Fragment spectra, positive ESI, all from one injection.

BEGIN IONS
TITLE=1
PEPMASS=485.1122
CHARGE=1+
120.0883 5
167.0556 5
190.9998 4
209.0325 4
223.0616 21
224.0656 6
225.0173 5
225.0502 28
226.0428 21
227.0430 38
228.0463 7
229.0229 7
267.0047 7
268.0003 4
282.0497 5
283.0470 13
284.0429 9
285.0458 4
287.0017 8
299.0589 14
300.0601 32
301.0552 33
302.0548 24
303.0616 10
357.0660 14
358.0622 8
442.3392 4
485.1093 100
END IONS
Ion formula C23H21F3N2NaO3S+; adduct and structure open. This ion alone may not settle the call. Retention time: 429 s.
Peak assignments: 226.0428 = C12H7F2NNa+; 282.0497 = C15H8F3NNa+; 485.1093 = C23H21F3N2NaO3S+ (precursor)

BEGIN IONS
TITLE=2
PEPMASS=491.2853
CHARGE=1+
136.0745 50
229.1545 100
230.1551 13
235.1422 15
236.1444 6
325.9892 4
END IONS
C25H39N4O6+; most likely C25H38N4O6 as [M+H]+. No structure assigned. Likely class: Carboxylic acids and derivatives. Retention time: 185 s.
Chance of each structure for C25H38N4O6 [M+H]+: tyrosyl-l-valyl-l-prolyl-l-leucine, CC(C)CC(NC(=O)C1CCCN1C(=O)C(NC(=O)C(N)Cc1ccc(O)cc1)C(C)C)C(=O)O, p=46%; CCC(C)C(NC(=O)C1CCCN1C(=O)C(NC(=O)C(N)Cc1ccc(O)cc1)C(C)C)C(=O)O (in silico), p=9%; not listed, p=45%
Peak assignments: 229.1545 = C11H21N2O3+

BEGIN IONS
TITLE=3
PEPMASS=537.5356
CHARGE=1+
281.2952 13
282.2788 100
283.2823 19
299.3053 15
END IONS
C34H69N2O2+; most likely C34H68N2O2 as [M+H]+. No structure assigned. Retention time: 628 s.
Chance of each structure for C34H68N2O2 [M+H]+: N-[2-(hexadecanoylamino)ethyl]hexadecanamide, CCCCCCCCCCCCCCCC(=O)NCCNC(=O)CCCCCCCCCCCCCCC, p=61%; not listed, p=39%
Peak assignments: 281.2952 = C18H37N2+; 282.2788 = C18H36NO+; 299.3053 = C18H39N2O+

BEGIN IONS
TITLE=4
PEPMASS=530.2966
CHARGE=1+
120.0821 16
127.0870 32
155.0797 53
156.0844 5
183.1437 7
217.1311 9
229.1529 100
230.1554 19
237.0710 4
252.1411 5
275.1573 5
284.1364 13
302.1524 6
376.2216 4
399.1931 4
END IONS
C27H40N5O6+; most likely C27H39N5O6 as [M+H]+. No structure assigned. Likely class: Polypeptides. Retention time: 212 s.
Chance of each structure for C27H39N5O6 [M+H]+: CCC(C)C(NC(=O)C1CCCN1C(=O)C(Cc1ccccc1)NC(=O)C1CCCN1C(=O)CN)C(=O)O, p=49%; CC(C)CC(NC(=O)C1CCCN1C(=O)C(Cc1ccccc1)NC(=O)C1CCCN1C(=O)CN)C(=O)O, p=21%; not listed, p=30%
Peak assignments: 127.0870 = C6H11N2O+; 155.0797 = C5H9N5O+•; 376.2216 = C20H30N3O4+

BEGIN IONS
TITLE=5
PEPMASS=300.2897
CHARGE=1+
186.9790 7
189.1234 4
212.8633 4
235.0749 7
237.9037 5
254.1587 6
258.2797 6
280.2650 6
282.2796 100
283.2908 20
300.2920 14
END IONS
Ion formula C18H38NO2+; adduct and structure open. Retention time: 338 s.
Peak assignments: 258.2797 = C16H36NO+; 282.2796 = C18H36NO+; 300.2920 = C18H38NO2+ (precursor)

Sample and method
Acquired on: maXis
Run details: method: maXis Q-TOF, C18, positive ESI; run type: blank
Study: 3DAtta texana fungus garden
